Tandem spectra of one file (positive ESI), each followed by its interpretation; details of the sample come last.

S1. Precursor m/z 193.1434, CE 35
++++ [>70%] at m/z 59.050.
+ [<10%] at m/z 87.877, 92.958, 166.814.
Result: Ion formula C9H21O4+; adduct and structure open. Estimated probability 0.97. RT = 0.8 min.
Assigned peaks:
  59.050 C3H7O+

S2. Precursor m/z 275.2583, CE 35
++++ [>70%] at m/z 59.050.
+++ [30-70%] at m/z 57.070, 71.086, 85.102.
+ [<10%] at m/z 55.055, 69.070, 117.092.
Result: Ion C16H35O3+, likely [M+H]+ of C16H34O3; structure open. Estimated probability 0.99. RT = 0.9 min.
Assigned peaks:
  57.070 C4H9+
  59.050 C3H7O+
  71.086 C5H11+
  85.102 C6H13+
  117.092 C6H13O2+
Candidates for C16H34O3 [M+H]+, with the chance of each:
  0.11 1-(1-decoxypropan-2-yloxy)propan-2-ol, CCCCCCCCCCOCC(C)OCC(C)O
  0.08 CC(C)CCCC(C)CCOCC(C)OCC(C)O (in silico)
  0.81 something else

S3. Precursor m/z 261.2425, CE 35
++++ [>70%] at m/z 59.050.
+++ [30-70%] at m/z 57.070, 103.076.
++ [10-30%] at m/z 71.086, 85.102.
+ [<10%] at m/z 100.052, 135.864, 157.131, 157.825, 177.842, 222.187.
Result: Ion C15H33O3+, likely [M+H]+ of C15H32O3; structure open. Estimated probability 0.96. RT = 0.9 min.
Assigned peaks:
  57.070 C4H9+
  59.050 C3H7O+
  71.086 C5H11+
  85.102 C6H13+
  103.076 C5H11O2+
Candidates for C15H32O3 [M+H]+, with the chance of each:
  0.45 1-[2-(2-methoxyethoxy)ethoxy]decane, CCCCCCCCCCOCCOCCOC
  0.55 something else

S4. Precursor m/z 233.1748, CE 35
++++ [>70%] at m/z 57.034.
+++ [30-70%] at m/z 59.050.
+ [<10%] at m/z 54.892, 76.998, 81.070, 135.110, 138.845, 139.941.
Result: Ion formula C12H25O4+; adduct and structure open. Estimated probability 0.98. RT = 0.9 min.
Assigned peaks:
  57.034 C3H5O+
  59.050 C3H7O+
  81.070 C6H9+
Candidates, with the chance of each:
  0.05 C=CCOCC(C)OCC(C)OCC(C)O as [M+H]+
  0.05 Tetrapropylene glycol, CC(O)COC(C)COC(C)COC(C)CO as [M+H-H2O]+
  0.90 something else

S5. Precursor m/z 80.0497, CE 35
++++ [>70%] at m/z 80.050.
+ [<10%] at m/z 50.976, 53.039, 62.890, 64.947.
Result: Ion formula C5H6N+; adduct and structure open. Estimated probability 0.95. RT = 1.0 min.
Assigned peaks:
  53.039 C4H5+
  80.050 C5H6N+ (precursor)

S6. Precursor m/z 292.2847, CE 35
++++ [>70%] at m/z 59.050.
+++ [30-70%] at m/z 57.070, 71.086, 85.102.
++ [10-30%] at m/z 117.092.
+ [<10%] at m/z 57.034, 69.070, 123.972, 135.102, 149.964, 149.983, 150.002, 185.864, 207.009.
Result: Ion C16H38NO3+, likely [M+NH4]+ of C16H34O3; structure open. Estimated probability 0.95. RT = 1.0 min.
Assigned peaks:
  57.034 C3H5O+
  57.070 C4H9+
  59.050 C3H7O+
  71.086 C5H11+
  85.102 C6H13+
  117.092 C6H13O2+
  135.102 C6H15O3+

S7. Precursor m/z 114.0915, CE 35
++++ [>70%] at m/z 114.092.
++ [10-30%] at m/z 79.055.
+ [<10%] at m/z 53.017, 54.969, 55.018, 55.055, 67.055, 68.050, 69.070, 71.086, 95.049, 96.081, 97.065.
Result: Ion formula C6H12NO+; adduct and structure open. Estimated probability 1.00. RT = 1.0 min.
Assigned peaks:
  55.018 C3H3O+
  55.055 C4H7+
  67.055 C5H7+
  68.050 C4H6N+
  69.070 C5H9+
  71.086 C5H11+
  79.055 C6H7+
  96.081 C6H10N+
  97.065 C6H9O+
  114.092 C6H12NO+ (precursor)

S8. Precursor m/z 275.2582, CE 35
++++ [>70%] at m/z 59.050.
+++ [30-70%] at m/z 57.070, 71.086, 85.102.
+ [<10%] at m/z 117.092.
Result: Ion C16H35O3+, likely [M+H]+ of C16H34O3; structure open. Estimated probability 0.99. RT = 1.0 min.
Assigned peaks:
  57.070 C4H9+
  59.050 C3H7O+
  71.086 C5H11+
  85.102 C6H13+
  117.092 C6H13O2+
Candidates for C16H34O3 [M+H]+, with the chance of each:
  0.11 1-(1-decoxypropan-2-yloxy)propan-2-ol, CCCCCCCCCCOCC(C)OCC(C)O
  0.08 CC(C)CCCC(C)CCOCC(C)OCC(C)O (in silico)
  0.81 something else

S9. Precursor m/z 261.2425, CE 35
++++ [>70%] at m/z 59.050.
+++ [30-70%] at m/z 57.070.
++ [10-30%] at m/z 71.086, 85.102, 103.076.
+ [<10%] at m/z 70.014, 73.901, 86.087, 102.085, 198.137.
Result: Ion C15H33O3+, likely [M+H]+ of C15H32O3; structure open. Estimated probability 0.96. RT = 1.0 min.
Assigned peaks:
  57.070 C4H9+
  59.050 C3H7O+
  71.086 C5H11+
  85.102 C6H13+
  103.076 C5H11O2+
Candidates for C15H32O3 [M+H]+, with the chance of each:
  0.45 1-[2-(2-methoxyethoxy)ethoxy]decane, CCCCCCCCCCOCCOCCOC
  0.55 something else

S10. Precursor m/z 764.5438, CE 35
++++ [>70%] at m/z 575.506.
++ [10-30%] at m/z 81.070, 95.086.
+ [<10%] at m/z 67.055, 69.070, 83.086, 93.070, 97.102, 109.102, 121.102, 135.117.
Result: Lipid: PG 34:2 (C40H75O10P, [M+NH4]+). RT = 1.0 min.
Assigned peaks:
  67.055 C5H7+
  69.070 C5H9+
  81.070 C6H9+
  83.086 C6H11+
  95.086 C7H11+
  97.102 C7H13+
  109.102 C8H13+
  121.102 C9H13+
  135.117 C10H15+
  575.506 C37H67O4+

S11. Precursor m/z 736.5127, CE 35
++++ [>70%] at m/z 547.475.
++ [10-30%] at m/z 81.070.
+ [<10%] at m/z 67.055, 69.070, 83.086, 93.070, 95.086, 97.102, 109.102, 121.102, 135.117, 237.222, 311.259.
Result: [M+NH4]+ of PG 32:2, C38H71O10P (rule-based lipid annotation). RT = 1.1 min.
Assigned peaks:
  67.055 C5H7+
  69.070 C5H9+
  81.070 C6H9+
  83.086 C6H11+
  93.070 C7H9+
  95.086 C7H11+
  97.102 C7H13+
  121.102 C9H13+
  135.117 C10H15+
  237.222 C16H29O+
  311.259 C19H35O3+
  547.475 C35H63O4+

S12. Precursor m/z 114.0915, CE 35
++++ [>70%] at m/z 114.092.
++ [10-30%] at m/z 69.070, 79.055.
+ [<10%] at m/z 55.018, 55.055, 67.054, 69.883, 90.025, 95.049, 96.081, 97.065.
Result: Ion formula C6H12NO+; adduct and structure open. Estimated probability 1.00. RT = 1.1 min.
Assigned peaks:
  55.018 C3H3O+
  55.055 C4H7+
  67.054 C5H7+
  69.070 C5H9+
  79.055 C6H7+
  96.081 C6H10N+
  97.065 C6H9O+
  114.092 C6H12NO+ (precursor)

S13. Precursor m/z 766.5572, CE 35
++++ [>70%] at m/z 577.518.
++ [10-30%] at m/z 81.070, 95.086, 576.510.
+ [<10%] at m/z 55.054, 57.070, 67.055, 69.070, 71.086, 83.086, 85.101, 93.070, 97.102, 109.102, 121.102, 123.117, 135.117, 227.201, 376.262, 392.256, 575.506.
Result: phosphatidylglycerol (or its isomer BMP); PG 34:1; C40H77O10P; [M+NH4]+. RT = 1.1 min.
Assigned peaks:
  57.070 C4H9+
  67.055 C5H7+
  69.070 C5H9+
  71.086 C5H11+
  81.070 C6H9+
  83.086 C6H11+
  85.101 C6H13+
  95.086 C7H11+
  97.102 C7H13+
  109.102 C8H13+
  121.102 C9H13+
  227.201 C14H27O2+
  376.262 C19H39NO4P+
  575.506 C37H67O4+

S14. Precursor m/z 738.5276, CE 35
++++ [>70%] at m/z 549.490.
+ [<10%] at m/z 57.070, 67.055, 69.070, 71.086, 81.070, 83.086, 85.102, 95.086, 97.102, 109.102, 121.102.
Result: PG 32:1, C38H73O10P, [M+NH4]+; phosphatidylglycerol (or its isomer BMP) by its class-specific fragments. RT = 1.1 min.
Assigned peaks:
  57.070 C4H9+
  67.055 C5H7+
  69.070 C5H9+
  71.086 C5H11+
  81.070 C6H9+
  83.086 C6H11+
  95.086 C7H11+
  109.102 C8H13+
  549.490 C35H65O4+

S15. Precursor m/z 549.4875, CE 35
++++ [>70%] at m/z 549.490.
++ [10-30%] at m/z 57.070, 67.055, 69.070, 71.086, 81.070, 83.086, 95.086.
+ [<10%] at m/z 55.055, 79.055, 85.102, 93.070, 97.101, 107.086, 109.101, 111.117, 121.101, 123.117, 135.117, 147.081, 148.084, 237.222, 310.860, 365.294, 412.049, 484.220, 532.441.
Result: Ion formula C35H65O4+; adduct and structure open. Estimated probability 1.00. RT = 1.1 min.
Assigned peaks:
  55.055 C4H7+
  57.070 C4H9+
  67.055 C5H7+
  69.070 C5H9+
  71.086 C5H11+
  79.055 C6H7+
  81.070 C6H9+
  83.086 C6H11+
  85.102 C6H13+
  93.070 C7H9+
  95.086 C7H11+
  97.101 C7H13+
  107.086 C8H11+
  109.101 C8H13+
  111.117 C8H15+
  121.101 C9H13+
  123.117 C9H15+
  135.117 C10H15+
  147.081 C10H11O+
  237.222 C16H29O+
  549.490 C35H65O4+ (precursor)

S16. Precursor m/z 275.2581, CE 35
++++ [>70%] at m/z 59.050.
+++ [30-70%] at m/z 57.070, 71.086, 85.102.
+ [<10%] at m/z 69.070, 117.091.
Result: Ion C16H35O3+, likely [M+H]+ of C16H34O3; structure open. Estimated probability 0.99. RT = 1.1 min.
Assigned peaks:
  57.070 C4H9+
  59.050 C3H7O+
  71.086 C5H11+
  85.102 C6H13+
  117.091 C6H13O2+
Candidates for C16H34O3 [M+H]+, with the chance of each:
  0.11 1-(1-decoxypropan-2-yloxy)propan-2-ol, CCCCCCCCCCOCC(C)OCC(C)O
  0.08 CC(C)CCCC(C)CCOCC(C)OCC(C)O (in silico)
  0.81 something else

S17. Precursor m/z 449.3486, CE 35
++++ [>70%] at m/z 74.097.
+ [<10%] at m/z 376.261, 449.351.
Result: Best formula C25H44N4O3 as [M+H]+; not identified further. RT = 1.1 min.
Assigned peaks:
  74.097 C4H12N+
  376.261 C21H34N3O3+
  449.351 C25H45N4O3+ (precursor)

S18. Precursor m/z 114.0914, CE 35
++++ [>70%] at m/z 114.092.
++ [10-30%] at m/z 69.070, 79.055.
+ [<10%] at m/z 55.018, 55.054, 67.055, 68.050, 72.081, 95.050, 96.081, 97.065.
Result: Ion formula C6H12NO+; adduct and structure open. Estimated probability 1.00. RT = 1.2 min.
Assigned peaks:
  55.018 C3H3O+
  55.054 C4H7+
  67.055 C5H7+
  68.050 C4H6N+
  69.070 C5H9+
  72.081 C4H10N+
  79.055 C6H7+
  96.081 C6H10N+
  97.065 C6H9O+
  114.092 C6H12NO+ (precursor)

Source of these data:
Species: Vibrio cholerae
Mass spectrometer: Thermo Fusion Orbitrap
Sample: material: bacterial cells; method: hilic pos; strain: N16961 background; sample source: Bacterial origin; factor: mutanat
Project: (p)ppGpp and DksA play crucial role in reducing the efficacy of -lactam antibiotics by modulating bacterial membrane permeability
